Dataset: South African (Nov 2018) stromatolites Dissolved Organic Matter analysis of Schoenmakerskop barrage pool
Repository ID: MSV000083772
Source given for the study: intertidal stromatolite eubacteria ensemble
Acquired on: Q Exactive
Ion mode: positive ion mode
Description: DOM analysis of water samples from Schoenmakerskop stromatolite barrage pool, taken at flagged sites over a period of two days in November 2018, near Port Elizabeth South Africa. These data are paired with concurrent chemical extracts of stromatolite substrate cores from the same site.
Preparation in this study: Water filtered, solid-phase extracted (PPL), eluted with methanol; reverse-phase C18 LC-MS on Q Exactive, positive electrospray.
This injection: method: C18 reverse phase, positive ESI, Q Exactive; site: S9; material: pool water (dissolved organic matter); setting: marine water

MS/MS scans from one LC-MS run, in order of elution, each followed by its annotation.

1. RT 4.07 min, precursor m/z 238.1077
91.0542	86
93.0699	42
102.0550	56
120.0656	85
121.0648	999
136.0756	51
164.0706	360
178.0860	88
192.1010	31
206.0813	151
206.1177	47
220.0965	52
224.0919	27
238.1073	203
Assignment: Likely formula C12H15NO4 ([M+H]+, ion C12H16NO4+).
Structure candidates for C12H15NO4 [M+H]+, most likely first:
CC(C(=O)O)C(=O)NCCc1ccc(O)cc1, p=0.13
4-[2-(4-hydroxyphenyl)ethylamino]-4-oxobutanoic acid, O=C(O)CCC(=O)NCCc1ccc(O)cc1, p=0.03
something else, p=0.84

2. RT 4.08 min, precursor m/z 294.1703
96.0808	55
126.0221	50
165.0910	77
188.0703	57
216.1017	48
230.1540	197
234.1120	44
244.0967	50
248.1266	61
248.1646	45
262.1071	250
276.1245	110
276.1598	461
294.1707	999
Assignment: Composition C16H24NO4+; not identified further.

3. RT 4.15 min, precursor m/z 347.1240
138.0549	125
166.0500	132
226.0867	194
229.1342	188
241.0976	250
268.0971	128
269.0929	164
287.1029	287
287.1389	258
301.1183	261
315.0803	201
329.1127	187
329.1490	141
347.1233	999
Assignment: Likely formula C17H18N2O6 ([M+H]+, ion C17H19N2O6+).
Structure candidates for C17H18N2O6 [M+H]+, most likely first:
O=Cc1cc(CCC(=O)O)c(Cc2[nH]c(C=O)cc2CCC(=O)O)[nH]1, p=0.19
something else, p=0.81

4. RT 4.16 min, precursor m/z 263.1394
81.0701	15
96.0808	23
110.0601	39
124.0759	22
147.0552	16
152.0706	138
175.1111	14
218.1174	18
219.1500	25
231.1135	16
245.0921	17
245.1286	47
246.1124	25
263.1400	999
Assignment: Best ion formula, uncertain: C14H19N2O3+. This ion alone may not settle the call.

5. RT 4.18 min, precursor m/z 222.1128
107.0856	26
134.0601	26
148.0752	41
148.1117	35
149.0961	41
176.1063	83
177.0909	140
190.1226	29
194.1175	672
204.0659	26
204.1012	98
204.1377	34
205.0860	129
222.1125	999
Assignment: Composition C12H16NO3+; not identified further.

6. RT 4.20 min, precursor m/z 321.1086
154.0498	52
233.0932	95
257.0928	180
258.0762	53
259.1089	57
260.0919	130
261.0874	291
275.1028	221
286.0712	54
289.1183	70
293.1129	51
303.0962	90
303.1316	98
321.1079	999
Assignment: Composition C15H17N2O6+; not identified further.

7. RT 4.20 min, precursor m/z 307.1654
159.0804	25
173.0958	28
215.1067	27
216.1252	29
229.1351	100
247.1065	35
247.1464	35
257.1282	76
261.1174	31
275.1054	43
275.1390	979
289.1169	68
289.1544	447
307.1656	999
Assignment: Likely formula C16H22N2O4 ([M+H]+, ion C16H23N2O4+).

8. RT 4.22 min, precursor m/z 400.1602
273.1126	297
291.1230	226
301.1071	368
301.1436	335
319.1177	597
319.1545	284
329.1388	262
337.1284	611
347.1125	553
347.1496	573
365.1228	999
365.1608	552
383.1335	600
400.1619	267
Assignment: Likely formula C18H22O9 ([M+NH4]+, ion C18H26NO9+).

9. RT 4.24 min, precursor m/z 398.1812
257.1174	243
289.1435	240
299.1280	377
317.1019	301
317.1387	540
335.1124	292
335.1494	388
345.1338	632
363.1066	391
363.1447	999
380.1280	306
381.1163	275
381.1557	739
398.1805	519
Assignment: Likely formula C19H24O8 ([M+NH4]+, ion C19H28NO8+).

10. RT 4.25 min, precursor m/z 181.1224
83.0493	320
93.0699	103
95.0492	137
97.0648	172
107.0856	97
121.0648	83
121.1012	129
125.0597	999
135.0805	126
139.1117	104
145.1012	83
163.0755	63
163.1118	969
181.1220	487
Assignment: Likely formula C11H16O2 ([M+H]+, ion C11H17O2+).
Structure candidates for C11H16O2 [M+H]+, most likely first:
3-methyl-1-(7-oxabicyclo[2.2.1]heptan-2-yl)but-2-en-1-one, CC(C)=CC(=O)C1CC2CCC1O2, p=0.10
2,2-dimethyl-5,6,7,8-tetrahydro-3H-chromen-4-one, CC1(C)CC(=O)C2=C(CCCC2)O1, p=0.06
CC(C)=CC(=O)CC1CCCC1=O (in silico), p=0.03
something else, p=0.81

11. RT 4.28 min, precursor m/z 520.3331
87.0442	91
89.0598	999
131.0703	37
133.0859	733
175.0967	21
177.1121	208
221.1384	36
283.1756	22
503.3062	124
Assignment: [M+NH4]+ of undecaethylene glycol (C22H46O12); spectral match. OCCOCCOCCOCCOCCOCCOCCOCCOCCOCCOCCO. Compound class: Organic oxygen compounds / Organooxygen compounds.

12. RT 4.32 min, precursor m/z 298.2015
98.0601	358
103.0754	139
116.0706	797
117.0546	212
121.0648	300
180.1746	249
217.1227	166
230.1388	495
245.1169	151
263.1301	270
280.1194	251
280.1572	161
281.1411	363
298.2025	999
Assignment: Composition C16H28NO4+; not identified further.

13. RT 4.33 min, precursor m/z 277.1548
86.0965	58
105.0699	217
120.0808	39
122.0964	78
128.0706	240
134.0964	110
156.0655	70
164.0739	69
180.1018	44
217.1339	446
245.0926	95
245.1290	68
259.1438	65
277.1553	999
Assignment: Likely formula C15H20N2O3 ([M+H]+, ion C15H21N2O3+). Class: Carboxylic acids and derivatives.

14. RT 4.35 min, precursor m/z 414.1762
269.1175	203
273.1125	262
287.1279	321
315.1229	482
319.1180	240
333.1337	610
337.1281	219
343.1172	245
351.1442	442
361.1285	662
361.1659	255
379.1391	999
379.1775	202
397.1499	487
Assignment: Likely formula C19H24O9 ([M+NH4]+, ion C19H28NO9+).

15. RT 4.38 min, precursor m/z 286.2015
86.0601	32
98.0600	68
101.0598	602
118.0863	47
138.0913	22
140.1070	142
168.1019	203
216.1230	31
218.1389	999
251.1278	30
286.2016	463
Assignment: Composition C15H28NO4+; not identified further.

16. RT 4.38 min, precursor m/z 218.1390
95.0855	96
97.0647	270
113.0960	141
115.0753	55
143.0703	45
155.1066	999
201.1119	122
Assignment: Composition C10H20NO4+; not identified further.

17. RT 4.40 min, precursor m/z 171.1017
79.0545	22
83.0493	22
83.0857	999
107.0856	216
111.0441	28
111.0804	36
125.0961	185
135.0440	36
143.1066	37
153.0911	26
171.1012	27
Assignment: Composition C9H15O3+; not identified further. Class: Lactones.

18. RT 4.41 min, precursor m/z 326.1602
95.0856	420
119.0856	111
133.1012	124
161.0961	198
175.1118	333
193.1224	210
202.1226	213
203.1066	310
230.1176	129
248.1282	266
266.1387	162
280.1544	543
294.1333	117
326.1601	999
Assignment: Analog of 3-Pyrrolidineacetic acid, 2-carboxy-4-[(1Z,3E,5R)-5-carboxy-1-methyl-1,3-hexadien-1-yl]-, (2S,3S,4S)- (CC(=CC=CC(C)C(=O)O)C1CNC(C(=O)O)C1CC(=O)O); mass difference +14.0157, +CH2. 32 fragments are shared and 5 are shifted. Likely C16H23NO6, observed as [M+H]+. Most simply one more CH2 (methylated form or homolog), position undetermined. The formula is firmer than the structure.

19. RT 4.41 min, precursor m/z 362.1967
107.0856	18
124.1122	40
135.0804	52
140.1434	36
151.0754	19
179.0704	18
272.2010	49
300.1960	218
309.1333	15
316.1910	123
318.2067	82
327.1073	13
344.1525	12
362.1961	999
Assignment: Likely formula C20H27NO5 ([M+H]+, ion C20H28NO5+).

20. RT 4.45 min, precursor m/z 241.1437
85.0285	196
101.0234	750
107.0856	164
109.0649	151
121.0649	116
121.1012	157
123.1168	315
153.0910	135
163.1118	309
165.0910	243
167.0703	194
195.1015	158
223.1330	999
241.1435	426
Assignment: Likely formula C13H20O4 ([M+H]+, ion C13H21O4+).

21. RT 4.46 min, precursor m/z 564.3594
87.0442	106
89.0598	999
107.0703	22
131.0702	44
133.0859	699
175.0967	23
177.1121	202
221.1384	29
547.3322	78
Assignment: dodecaethylene glycol, C24H50O13, [M+NH4]+, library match (level 2). SMILES OCCOCCOCCOCCOCCOCCOCCOCCOCCOCCOCCOCCO No standard was run, so an isomer is possible.

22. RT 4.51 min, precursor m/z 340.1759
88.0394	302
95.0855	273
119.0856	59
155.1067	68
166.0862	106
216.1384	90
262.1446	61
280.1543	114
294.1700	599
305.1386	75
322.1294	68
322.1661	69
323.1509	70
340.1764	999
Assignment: Likely formula C17H25NO6 ([M+H]+, ion C17H26NO6+). Class: Carboxylic acids and derivatives.

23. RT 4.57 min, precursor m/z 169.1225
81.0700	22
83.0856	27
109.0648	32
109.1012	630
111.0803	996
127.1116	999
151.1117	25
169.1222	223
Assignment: Composition C10H17O2+; not identified further.

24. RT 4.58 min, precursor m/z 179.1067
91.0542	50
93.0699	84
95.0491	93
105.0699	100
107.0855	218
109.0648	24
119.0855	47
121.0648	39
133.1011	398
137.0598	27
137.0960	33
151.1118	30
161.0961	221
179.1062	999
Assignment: Composition C11H15O2+; not identified further.

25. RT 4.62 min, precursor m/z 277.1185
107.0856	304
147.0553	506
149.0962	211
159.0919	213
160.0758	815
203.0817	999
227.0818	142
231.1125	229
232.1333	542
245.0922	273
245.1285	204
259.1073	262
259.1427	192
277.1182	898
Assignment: Likely formula C14H16N2O4 ([M+H]+, ion C14H17N2O4+).
Structure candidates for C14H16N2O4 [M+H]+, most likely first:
Bufobutanoic Acid, O=C(O)CCC(=O)NCCc1c[nH]c2ccc(O)cc12, p=0.06
COC(=O)CC(=O)NCCc1c[nH]c2ccc(O)cc12 (in silico), p=0.04
something else, p=0.90

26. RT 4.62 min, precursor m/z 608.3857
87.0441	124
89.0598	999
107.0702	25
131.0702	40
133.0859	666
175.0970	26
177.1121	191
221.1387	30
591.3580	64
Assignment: Level 3: C26H54O14 | [M+NH4]+ | HO-PEG13-OH or isomer | OCCOCCOCCOCCOCCOCCOCCOCCOCCOCCOCCOCCOCCO

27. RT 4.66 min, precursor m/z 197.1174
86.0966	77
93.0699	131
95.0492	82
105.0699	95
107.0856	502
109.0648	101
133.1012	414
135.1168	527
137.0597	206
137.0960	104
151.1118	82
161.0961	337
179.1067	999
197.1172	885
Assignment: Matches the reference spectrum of Loliolide. Formula C11H16O3, ion [M+H]+, structure CC1(C)CC(O)CC2(C)OC(=O)C=C12.

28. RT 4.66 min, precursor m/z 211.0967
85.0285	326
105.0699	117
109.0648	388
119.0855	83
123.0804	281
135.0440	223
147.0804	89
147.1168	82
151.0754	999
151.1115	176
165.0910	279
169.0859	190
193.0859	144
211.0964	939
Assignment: Likely formula C11H14O4 ([M+H]+, ion C11H15O4+).

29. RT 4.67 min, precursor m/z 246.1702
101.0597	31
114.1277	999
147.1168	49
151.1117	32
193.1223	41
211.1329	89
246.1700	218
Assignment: Composition C12H24NO4+; not identified further.

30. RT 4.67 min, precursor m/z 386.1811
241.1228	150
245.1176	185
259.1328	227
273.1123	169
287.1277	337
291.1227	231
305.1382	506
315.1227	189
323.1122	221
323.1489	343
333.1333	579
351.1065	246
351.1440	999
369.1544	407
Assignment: Likely formula C18H24O8 ([M+NH4]+, ion C18H28NO8+).

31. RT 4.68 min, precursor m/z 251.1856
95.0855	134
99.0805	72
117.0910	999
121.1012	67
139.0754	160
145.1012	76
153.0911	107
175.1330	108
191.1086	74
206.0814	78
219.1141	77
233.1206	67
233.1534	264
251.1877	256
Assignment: Likely formula C12H26O5 ([M+H]+, ion C12H27O5+).

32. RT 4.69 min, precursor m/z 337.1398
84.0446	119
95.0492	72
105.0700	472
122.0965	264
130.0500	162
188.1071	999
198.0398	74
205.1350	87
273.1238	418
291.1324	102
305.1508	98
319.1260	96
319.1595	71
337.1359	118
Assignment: Likely formula C16H20N2O6 ([M+H]+, ion C16H21N2O6+).
Structure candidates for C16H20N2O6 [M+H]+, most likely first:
O=C(O)CC(=O)NC(CCC(=O)NCCc1ccccc1)C(=O)O (in silico), p=0.12
something else, p=0.88

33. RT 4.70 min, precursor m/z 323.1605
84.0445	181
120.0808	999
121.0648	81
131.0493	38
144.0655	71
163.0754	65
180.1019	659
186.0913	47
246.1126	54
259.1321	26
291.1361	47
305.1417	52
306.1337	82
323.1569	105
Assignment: Composition C16H23N2O5+; not identified further. Class: Carboxylic acids and derivatives.
